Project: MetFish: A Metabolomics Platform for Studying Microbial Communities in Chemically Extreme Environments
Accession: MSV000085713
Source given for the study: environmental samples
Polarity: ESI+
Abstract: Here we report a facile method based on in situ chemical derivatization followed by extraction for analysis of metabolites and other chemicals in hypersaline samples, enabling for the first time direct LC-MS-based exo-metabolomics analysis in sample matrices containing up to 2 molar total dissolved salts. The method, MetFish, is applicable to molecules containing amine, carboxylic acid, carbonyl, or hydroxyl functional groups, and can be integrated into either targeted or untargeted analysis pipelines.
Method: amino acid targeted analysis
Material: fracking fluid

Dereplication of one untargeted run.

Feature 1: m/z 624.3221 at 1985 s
171.105 5
222.124 5
289.179 100
306.181 38
307.189 53 C14H23N6O2+
333.193 9
359.176 5
373.234 5 C27H30F+
374.244 93
376.202 6
390.237 19
391.247 51 C17H29N9O2+•
460.260 12
Result: Level 4: C34H38FN9O2 | [M+H]+.

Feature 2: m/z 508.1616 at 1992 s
135.081 34 C9H11O+
161.096 4 C11H13O+
167.994 46 C7H6NS2+
173.096 16 C12H13O+
191.107 100 C12H15O2+
192.110 7
206.010 7 C10H8NS2+
224.020 35 C10H10NOS2+
490.151 9 C28H28NO3S2+ loss of H2O
508.162 6 precursor
Result: Ion C28H30NO4S2+, likely [M+H]+ of C28H29NO4S2; structure open. Class: Benzothiazoles. (p = 0.97).
Chance of each structure for C28H29NO4S2 [M+H]+: CC(C)(c1ccc(OCC(O)CSc2nc3ccccc3s2)cc1)c1ccc(OCC2CO2)cc1 (in silico): 21%; not listed: 79%

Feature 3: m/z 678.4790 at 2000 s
57.071 28 C4H9+
71.086 46 C5H11+
85.102 33 C6H13+
87.045 21 C4H7O2+
89.060 100 C4H9O2+
121.065 14 C8H9O+
133.086 46 C6H13O3+
170.097 12
172.116 9
174.092 34
186.092 10 C12H12NO+
202.086 9 C12H12NO2+
247.206 28 C17H27O+
291.232 23 C19H31O2+
Result: Ion formula C35H68NO11+; adduct and structure open. Class: Phenol ethers. (p = 0.99)

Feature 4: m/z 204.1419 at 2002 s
57.071 30 C4H9+ loss of C6H13NOS
59.991 12 CH2NS+ loss of C9H20O
74.991 5 C2H3OS+ loss of C8H19N
88.113 8 C5H14N+ loss of C5H8OS
116.053 55 C5H10NS+ loss of C5H12O
144.175 6 C9H22N+ loss of COS
148.079 66 C6H14NOS+ loss of C4H8
149.023 4
149.083 3
172.116 17 C9H18NS+ loss of CH4O
204.142 100 precursor
Result: Ion C10H22NOS+, likely [M+H]+ of C10H21NOS; structure open. Class: Organonitrogen compounds. (p = 0.99).
Chance of each structure for C10H21NOS [M+H]+: O-methyl N,N-dibutylcarbamothioate, CCCCN(CCCC)C(=S)OC: 53%; not listed: 47%

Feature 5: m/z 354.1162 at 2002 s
57.071 58 C4H9+
100.076 8 C5H10NO+
132.081 9 C9H10N+
156.139 34
160.076 21 C10H10NO+ loss of C10H10O2S
171.105 100
172.107 7
174.092 44
175.099 12 C11H13NO+•
188.071 7 C11H10NO2+ loss of C9H10OS
203.094 94 C12H13NO2+•
204.098 8
247.135 5
354.116 11 precursor
Result: Formula only (level 4): C20H19NO3S, [M+H]+.

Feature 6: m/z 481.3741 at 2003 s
71.086 22 C5H11+
85.102 23 C6H13+
89.060 100 C4H9O2+
133.086 40 C6H13O3+
136.022 6
174.013 5
174.092 5
177.112 7 C8H17O4+
214.033 5
218.064 21
224.144 5
227.200 6
242.100 6
248.020 66
Result: Ion formula C25H53O8+; adduct and structure open. This ion alone may not settle the call. (p = 0.90)

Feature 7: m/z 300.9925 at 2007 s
137.009 1
153.004 8
155.019 4
165.978 21 C7H4NS2+ loss of C7H5NS
166.982 1
171.014 21
183.989 1
207.087 4
209.103 2
225.098 10
240.232 6
279.181 1
300.993 100 precursor
Result: Ion C14H9N2S3+, likely [M+H]+ of C14H8N2S3; structure open. (p = 0.94).
Chance of each structure for C14H8N2S3 [M+H]+: 2-(1,3-benzothiazol-2-ylsulfanyl)-1,3-benzothiazole, c1ccc2sc(Sc3nc4ccccc4s3)nc2c1: 18%; 1-isothiocyanato-4-(4-isothiocyanatophenyl)sulfanylbenzene, S=C=Nc1ccc(Sc2ccc(N=C=S)cc2)cc1: 15%; 1-isothiocyanato-2-(2-isothiocyanatophenyl)sulfanylbenzene, S=C=Nc1ccccc1Sc1ccccc1N=C=S: 3%; not listed: 64%

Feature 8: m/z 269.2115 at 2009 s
57.071 59 C4H9+
69.071 100 C5H9+
71.086 50 C5H11+ loss of C11H18O3
81.071 41 C6H9+ loss of C10H20O3
83.086 62 C6H11+ loss of C10H18O3
85.102 27 C6H13+ loss of C10H16O3
95.086 60 C7H11+ loss of C9H18O3
97.102 46 C7H13+ loss of C9H16O3
109.102 96 C8H13+ loss of C8H16O3
111.117 38 C8H15+ loss of C8H14O3
121.102 29 C9H13+ loss of C7H16O3
123.117 65 C9H15+ loss of C7H14O3
137.133 31 C10H17+ loss of C6H12O3
149.133 35 C11H17+ loss of C5H12O3
Result: Ion formula C16H29O3+; adduct and structure open. (p = 0.99)

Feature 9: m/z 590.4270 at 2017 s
85.102 26 C6H13+
89.060 100
133.086 71
165.091 22 C10H13O2+
170.097 31
174.092 85
202.087 22 C12H12NO2+
203.094 25 C12H13NO2+•
232.076 20
234.059 20
247.206 33 C17H27O+
265.056 20 C9H13O9+
291.232 45 C19H31O2+
293.051 44
Result: Ion formula C31H60NO9+; adduct and structure open. (p = 0.99)

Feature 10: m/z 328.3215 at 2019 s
57.071 73 C4H9+
69.071 100 C5H9+
71.086 43 C5H11+
83.086 80 C6H11+
85.102 29 C6H13+
95.086 16 C7H11+
97.102 46 C7H13+
98.985 82
109.102 14 C8H13+
111.117 41 C8H15+
125.133 25 C9H17+
268.264 61 C17H34NO+ loss of C3H8O
310.310 17
311.205 15
Result: Ion formula C20H42NO2+; adduct and structure open. (p = 0.99)

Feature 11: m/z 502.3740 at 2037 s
57.071 27 C4H9+
71.086 47 C5H11+
85.102 28 C6H13+
87.045 9 C4H7O2+
89.060 100
116.053 10
121.065 36 C8H9O+
133.086 45
165.091 27 C10H13O2+
172.116 11
247.206 22 C17H27O+
291.232 23
299.063 10
382.016 16
Result: Ion C27H52NO7+, likely [M+NH4]+ of C27H48O7; structure open. Class: Benzene and substituted derivatives. (p = 0.91).
Chance of each structure for C27H48O7 [M+NH4]+: CCCCCCC(C)(C)c1ccc(OCCOCCOCCOCCOCCOCCO)cc1: 21%; CCCCCCCCCc1ccc(OCCOCCOCCOCCOCCOCCO)cc1: 14%; not listed: 65%

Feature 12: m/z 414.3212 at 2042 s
57.071 91 C4H9+
71.086 57 C5H11+
83.086 22 C6H11+
85.102 42 C6H13+
89.060 100
95.086 32 C7H11+
109.102 37 C8H13+
116.053 28
121.065 79 C8H9O+
123.024 35
133.086 38
165.091 53 C10H13O2+
242.944 28
271.155 26 C14H23O5+ loss of C9H21N
Result: Ion formula C23H44NO5+; adduct and structure open. (p = 0.99)
